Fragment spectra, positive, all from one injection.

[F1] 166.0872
84.9577	2
91.0544	1
93.0697	1
102.9702	1
103.0556	4
107.0499	3
120.0810	100	C8H10N+
121.0831	11
128.9887	1
130.9678	1
131.0473	3
131.0727	1
149.0589	2
166.0875	17	precursor
The ion is C9H12NO2+. Class: Carboxylic acids and derivatives. Eluted at 1.0 min.

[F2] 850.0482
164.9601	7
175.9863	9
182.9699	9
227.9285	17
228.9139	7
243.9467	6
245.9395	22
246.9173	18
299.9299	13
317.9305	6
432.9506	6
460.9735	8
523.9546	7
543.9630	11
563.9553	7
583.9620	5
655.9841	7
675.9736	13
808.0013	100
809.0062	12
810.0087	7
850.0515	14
Unassigned. Eluted at 1.4 min.

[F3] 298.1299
87.0303	11
91.0549	22	C7H7+
99.0469	10
100.9913	15
109.0275	12
115.0394	13	C5H7O3+
131.0581	21
135.1237	11
152.9626	10
163.0279	11	C8H5NO3+•
166.0886	16
168.1502	12
170.0938	10
177.0557	11	C10H9O3+
203.9645	13
216.1145	11
225.1536	13
230.9989	14
234.1108	28
239.0464	15
262.1281	12
280.1184	100	C14H18NO5+
The ion is C14H20NO6+. Eluted at 2.1 min.
Chance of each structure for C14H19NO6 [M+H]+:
COc1ccc(C=NC2C(O)OC(CO)C(O)C2O)cc1, p=0.14
none of these, p=0.86

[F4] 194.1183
83.0494	10	C5H7O+
101.0586	20
102.0580	9
106.9929	6
107.0494	14	C7H7O+
111.0469	6
112.0368	6
128.9882	11
129.0917	14	C7H13O2+
134.0695	8
135.0448	69	C8H7O2+
137.0602	8	C8H9O2+
148.9787	6
151.1239	7
157.0837	8
167.0545	5
176.9836	5
177.0108	5
178.1269	7
183.0254	14
184.9250	6
194.1192	100	precursor
The ion is C11H16NO2+. Eluted at 2.5 min.

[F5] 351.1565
98.0222	18
118.0657	26	C8H8N+
130.0669	45
132.0846	18
143.0710	19	C7H11O3+
144.0827	54
146.0605	77	C9H8NO+
156.0811	52	C11H10N+
168.0791	28	C9H12O3+•
182.0600	21	C12H8NO+
183.0915	28	C12H11N2+
188.0701	89
202.0734	42
229.0982	75	C13H13N2O2+
230.1067	18	C13H14N2O2+•
260.1234	29
271.1088	31	C15H15N2O3+
315.1326	24
316.1207	100	C17H18NO5+
333.1458	86	C17H21N2O5+
334.1476	22
351.1534	18	precursor
Likely formula C17H22N2O6 ([M+H]+, ion C17H23N2O6+). Eluted at 2.7 min.

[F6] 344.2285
86.0977	5
89.0597	100	C4H9O2+ (piece *CCOCCO)
105.0331	6	C7H5O+
133.0867	83	C6H13O3+ (piece *CCOCCOCCO)
134.0912	6
149.0779	6
153.0560	9	C8H9O3+
154.0629	5
163.0761	11	C10H11O2+
164.0770	6
170.0607	6
175.0750	7
177.1132	39	C8H17O4+ (piece *CCOCCOCCOCCO)
181.0487	4
185.0823	23	C9H13O4+
187.1113	5
221.1386	11
239.1477	7
283.1772	7	C12H27O7+ (piece *OCCOCCOCCOCCOCCOCCO)
289.1620	4
327.2039	69	C14H31O8+
328.2048	14
heptaethylene glycol, OCCOCCOCCOCCOCCOCCOCCO; C14H30O8, [M+NH4]+. No standard was run. Class: Organooxygen compounds. Eluted at 2.7 min.
Chance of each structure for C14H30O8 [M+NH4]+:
heptaethylene glycol, OCCOCCOCCOCCOCCOCCOCCO, p=0.91
none of these, p=0.09

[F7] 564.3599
89.0599	100	C4H9O2+
112.0882	53
131.0722	8
133.0863	69	C6H13O3+
134.0913	7
151.0394	8	C8H7O3+
175.0988	8
177.1133	54	C8H17O4+
221.1392	25	C10H21O5+
265.1638	8
279.0952	10
283.1526	10
283.2152	75
284.1527	10
284.2158	15
301.0713	8
327.2024	8	C14H31O8+
330.2049	18
353.2183	8
547.3347	70	C24H51O13+
548.3340	13
564.3633	23	precursor
The ion is C24H54NO13+. Class: Organooxygen compounds. Eluted at 2.9 min.

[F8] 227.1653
85.0648	13	C5H9O+
93.0702	18	C7H9+
99.0453	30	C5H7O2+
99.0807	20	C6H11O+
105.0694	15	C8H9+
109.1013	78	C8H13+
123.0806	48	C8H11O+
124.0872	15
125.0962	25	C8H13O+
127.0762	24	C7H11O2+
127.1124	77	C8H15O+
133.1024	22	C10H13+
135.0812	14
137.0953	12
149.1330	13	C11H17+
151.1121	68	C10H15O+
167.1423	14
169.1232	15	C10H17O2+
173.1320	18
191.1447	44	C13H19O+
209.1545	100	C13H21O2+
227.1640	35	precursor
The ion is C13H23O3+. Eluted at 3.0 min.

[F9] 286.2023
85.0288	100	C4H5O2+
86.0323	5
97.1024	3
114.0618	2
125.0971	3
144.1019	6	C7H14NO2+
160.0778	5
174.0939	4
188.0717	2
189.0782	4
215.0622	2
216.0672	2
216.1415	3
217.0718	3
227.1311	29
228.1376	2
230.0793	5
244.0959	2
263.0841	3
273.1343	13
274.1429	5
286.2025	99	precursor
The ion is C15H28NO4+. Class: Fatty Acyls. Eluted at 3.0 min.

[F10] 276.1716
94.0655	7	C6H8N+
95.0605	43	C5H7N2+
96.0620	2
138.1283	10	C9H16N+
144.9853	2
150.1275	9	C10H16N+
151.0417	2
172.0973	2
188.1437	3
194.1081	2
200.0769	2
201.0949	2
202.1449	9
203.1561	4
229.0744	2
232.1829	100	C14H22N3+
233.1862	16
240.1551	2
243.1598	2
248.1655	2
258.0829	3
276.1684	7
The ion is C15H22N3O2+. Eluted at 3.0 min.
Chance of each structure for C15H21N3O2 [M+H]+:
CCCCCc1cccn1C(Cc1cnc[nH]1)C(=O)O (in silico), p=0.12
none of these, p=0.88

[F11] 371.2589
81.0696	8
95.0852	14	C7H11+
121.0652	12
129.0708	9	C10H9+
131.0848	11
133.1021	10	C10H13+
143.0870	13	C11H11+
145.1013	18	C11H13+
155.0843	9
157.1013	9	C12H13+
167.0836	11
169.1019	13	C13H13+
171.1169	13	C13H15+
181.1021	11	C14H13+
197.1337	10	C15H17+
211.1484	9	C16H19+
225.1640	9	C17H21+
252.1915	12
335.2378	17	C24H31O+
353.2488	100	C24H33O2+
354.2522	17
371.2606	63	precursor
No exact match. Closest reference: 3a,4b,7a-trihydroxy-5b-cholanoic acid, CC(CCC(=O)O)C1CCC2C3C(O)CC4C(O)C(O)CCC4(C)C3CCC12C ([M+H-2H2O]+ 373.2737), shifted by -2.0157 (-H2). (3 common, 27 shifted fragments) Ion formula C24H35O3+. The formula is firmer than the structure. Eluted at 3.2 min.

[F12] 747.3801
133.1034	3
153.0577	4
159.1199	3
161.1355	3
185.1321	7
186.1393	3
199.1488	4
213.1685	6
239.1847	3
240.1232	3
241.1555	3
245.1566	6
266.0962	3
284.1483	3
319.2483	3
337.2627	4
355.2639	100	C24H35O2+
356.2698	16
373.2753	60	C24H37O3+
374.2813	11
392.2930	3
446.1790	4
Likely formula C36H58O16 ([M+H]+, ion C36H59O16+). Class: Steroids and steroid derivatives. Eluted at 3.3 min.
Chance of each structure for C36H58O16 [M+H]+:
CC(CCC(=O)O)C1CCC2C3C(O)CC4CC(OC5OC(C(=O)O)C(OC6OC(CO)C(O)C(O)C6O)C(O)C5O)CCC4(C)C3CC(O)C12C (in silico), p=0.09
CC(CCC(=O)O)C1CCC2C3C(O)CC4CC(OC5OC(C(=O)O)C(O)C(OC6OC(CO)C(O)C(O)C6O)C5O)CCC4(C)C3CC(O)C12C (in silico), p=0.07
none of these, p=0.84

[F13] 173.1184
85.0274	6
91.0537	2
93.0705	3
95.0864	21	C7H11+
97.0656	2
99.0804	7	C6H11O+
101.0249	3
109.1021	10	C8H13+
110.1039	2
113.0592	5	C6H9O2+
114.0631	3
115.0777	2
119.0857	6	C9H11+
127.1107	2
129.0656	2
133.0546	2
137.0981	18
139.0501	2
141.0517	2
155.1070	100	C9H15O2+
158.0605	2
161.0692	7
Likely formula C9H16O3 ([M+H]+, ion C9H17O3+). Eluted at 3.4 min.
Chance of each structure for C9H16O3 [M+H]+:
4-oxononanoic acid, CCCCCC(=O)CCC(=O)O, p=0.10
6-(2-hydroxybutyl)oxan-2-one, CCC(O)CC1CCCC(=O)O1, p=0.06
none of these, p=0.84

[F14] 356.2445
81.0690	4
83.0856	2	C6H11+
85.0283	21	C4H5O2+
93.0695	2	C7H9+
95.0861	8	C7H11+
97.1007	4	C7H13+
133.1024	3	C10H13+
135.1178	4	C10H15+
137.1334	4	C10H17+
144.1060	3
145.0493	2	C6H9O4+
153.1277	10	C10H17O+
155.1443	5	C10H19O+
161.1272	2
163.0780	3
195.1389	3	C12H19O2+
204.1740	2
297.1707	6	C16H25O5+
299.1877	2	C16H27O5+
330.1495	2
337.2477	2
356.2449	100	precursor
The ion is C19H34NO5+. Eluted at 3.4 min.

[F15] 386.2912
81.0698	2	C6H9+
85.0282	26	C4H5O2+
86.0308	1
95.0852	2	C7H11+
97.1016	1	C7H13+
103.0407	1
107.0850	1
109.1029	2
111.1170	1
119.0851	1	C9H11+
121.1006	1
123.1188	1
133.1010	1	C10H13+
144.1030	2	C7H14NO2+
189.1662	3
207.1742	3	C14H23O+
241.1426	1
309.2073	3	C18H29O4+
353.2487	2
371.2577	2
384.2747	1
386.2914	100	precursor
Lipid: CAR 14:1;O (C21H39NO5, [M+H]+). Eluted at 3.5 min.

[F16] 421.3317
93.0703	9	C7H9+
95.0851	7	C7H11+
107.0856	12	C8H11+
119.0849	9
129.0901	8
131.0855	7	C10H11+
143.0856	8	C11H11+
145.1024	15	C11H13+
147.1176	9	C11H15+
156.0930	8
159.1184	13	C12H15+
161.1334	7	C12H17+
171.1157	11
185.1307	7
186.1389	7
197.1343	8	C15H17+
239.1854	12
253.1955	9
349.2944	7
385.3113	100	C26H41O2+
386.3134	19
403.3220	24	C26H43O3+
The ion is C26H45O4+. Class: Steroids and steroid derivatives. Eluted at 3.8 min.

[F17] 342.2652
81.0725	4
83.0880	3
85.0281	77	C4H5O2+
86.0327	3
95.0872	4
125.0944	3
132.0495	3
144.1019	6	C7H14NO2+
157.0986	3
163.0771	6
172.9392	3
186.0971	3
223.0395	3
226.1335	3
227.0671	3
240.2331	12	C15H30NO+
277.2229	3
283.1887	15
284.1979	4
312.1433	3
318.0581	3
342.2646	100	precursor
The ion is C19H36NO4+. Class: Fatty Acyls. Eluted at 3.9 min.

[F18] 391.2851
95.0862	5	C7H11+
105.0701	6	C8H9+
107.0855	4	C8H11+
119.0856	6	C9H11+
131.0853	4	C10H11+
133.1014	7	C10H13+
145.1013	6	C11H13+
147.1182	6	C11H15+
157.1024	4	C12H13+
159.1183	6	C12H15+
161.1324	6	C12H17+
171.1167	4	C13H15+
199.1482	4	C15H19+
207.1385	4	C13H19O2+
213.1650	10	C16H21+
227.1816	3
245.1544	3	C16H21O2+
259.1695	3	C17H23O2+
337.2557	5
355.2656	100	C24H35O2+
356.2686	18
373.2774	10
[M+H-H2O]+, C24H40O5, CC(CCC(=O)O)C1CCC2C3C(O)CC4CC(O)CCC4(C)C3CC(O)C12C, cholic acid [level 2] The spectrum does not separate it from CC(CCC(=O)O)C1CCC2(O)C3C(O)CC4CC(O)CCC4(C)C3CCC12C. Compound class: Lipids and lipid-like molecules > Steroids and steroid derivatives. Eluted at 3.9 min.

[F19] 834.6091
159.1173	5	C12H15+
185.1328	3
199.1485	4	C15H19+
213.1635	5
227.1808	3
239.1797	4
245.1543	4
247.1699	3
254.2068	3
337.2513	4
355.2644	100	C24H35O2+
356.2690	27
357.2697	4
373.2747	58	C24H37O3+
374.2776	13
391.2884	7
426.3224	58	C24H44NO5+
427.3273	17
431.2771	9	C33H35+
799.5635	5
817.5829	13	C48H81O10+
818.5844	7	C47H80NO10+
The ion is C48H84NO10+. Eluted at 4.0 min.

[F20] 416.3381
81.0713	2
85.0282	37	C4H5O2+
86.0299	2
93.0701	1
105.0711	3	C8H9+
107.0876	2
109.1017	1
121.1011	2	C9H13+
125.0951	1
133.1035	1
137.1342	1
144.1037	4
145.1009	1
149.1027	1
193.1263	1
237.2250	2
339.2522	7
340.2626	1
379.3102	1
399.3423	1
414.3182	5
416.3391	100	precursor
[M+H]+ of CAR 16:0;O, C23H45NO5 (rule-based lipid annotation). The places of the oxygens and of any double bond are not determined. Eluted at 4.1 min.

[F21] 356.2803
77.0406	5
79.0533	4
85.0287	60	C4H5O2+
86.0336	4
90.0546	3	C3H8NO2+
95.0882	3
107.0865	8	C8H11+
109.1004	7
111.1174	3	C8H15+
135.0819	3	C9H11O+
144.1032	6	C7H14NO2+
145.1001	4
146.0730	3
165.0650	3
168.0950	4
177.1289	4	C12H17O+
185.1295	5
207.1105	3
297.2083	11	C17H29O4+
298.2084	4
337.2232	3
356.2825	100	precursor
[M+H]+ of CAR 13:1, C20H37NO4 (rule-based lipid annotation). Double-bond position and branching are not determined. Eluted at 4.1 min.

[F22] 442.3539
81.0689	1
83.0857	1
85.0280	23	C4H5O2+
86.0326	1
93.0727	1
95.0862	1	C7H11+
97.1013	1	C7H13+
109.1016	1
121.1025	1
133.1037	1
137.0972	1
144.1023	2	C7H14NO2+
151.1503	1
161.1322	1
245.2336	1
255.1584	1
267.1638	1
269.1747	1
281.1762	1
347.1408	1
365.2678	1
442.3549	100	precursor
acylcarnitine; CAR 18:1;O; C25H47NO5; [M+H]+. Eluted at 4.2 min.

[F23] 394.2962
79.0541	4	C6H7+
81.0699	6	C6H9+
85.0290	46	C4H5O2+
95.0860	6	C7H11+
109.1047	4
121.1038	5
133.1005	7
142.0854	3
143.0506	3	C10H7O+
143.0887	3
144.0971	4
155.0819	3
159.1198	3
174.8979	3
181.1077	3
191.1840	4
215.1835	3
333.2116	6
334.2124	5
356.2656	15
392.2814	18
394.2991	100	precursor
The ion is C23H40NO4+. Class: Fatty Acyls. Eluted at 4.5 min.

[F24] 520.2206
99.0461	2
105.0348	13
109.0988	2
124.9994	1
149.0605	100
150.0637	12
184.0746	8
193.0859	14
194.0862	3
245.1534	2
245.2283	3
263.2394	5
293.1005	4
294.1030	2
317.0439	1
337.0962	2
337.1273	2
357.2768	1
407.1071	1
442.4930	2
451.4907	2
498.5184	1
Not annotated. Eluted at 4.9 min.

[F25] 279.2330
81.0701	100	C6H9+
83.0853	15	C6H11+
95.0852	100	C7H11+
98.1058	11
109.1030	73
123.1187	21
132.0087	10
135.1139	15
137.1330	28	C10H17+
147.1224	10
149.1372	15
151.1476	17
162.9963	10
165.1662	11
173.1360	11
195.1408	16
203.1768	10
209.1464	12
211.0713	10
221.1140	11
239.0103	10
279.2346	55	precursor
The ion is C18H31O2+. Eluted at 5.1 min.

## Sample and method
Organism: Homo sapiens
Mass spectrometer: maXis
Preparation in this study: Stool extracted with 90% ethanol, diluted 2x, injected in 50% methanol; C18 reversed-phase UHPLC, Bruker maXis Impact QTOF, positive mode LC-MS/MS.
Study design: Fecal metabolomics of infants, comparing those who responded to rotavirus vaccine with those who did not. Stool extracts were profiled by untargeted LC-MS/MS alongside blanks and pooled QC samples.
Sample metadata: cesarean delivery: No; material: stool; treatment: antibiotic use: Never; clinical group: rotavirus vaccine responder; extract: 90% ethanol
Dataset: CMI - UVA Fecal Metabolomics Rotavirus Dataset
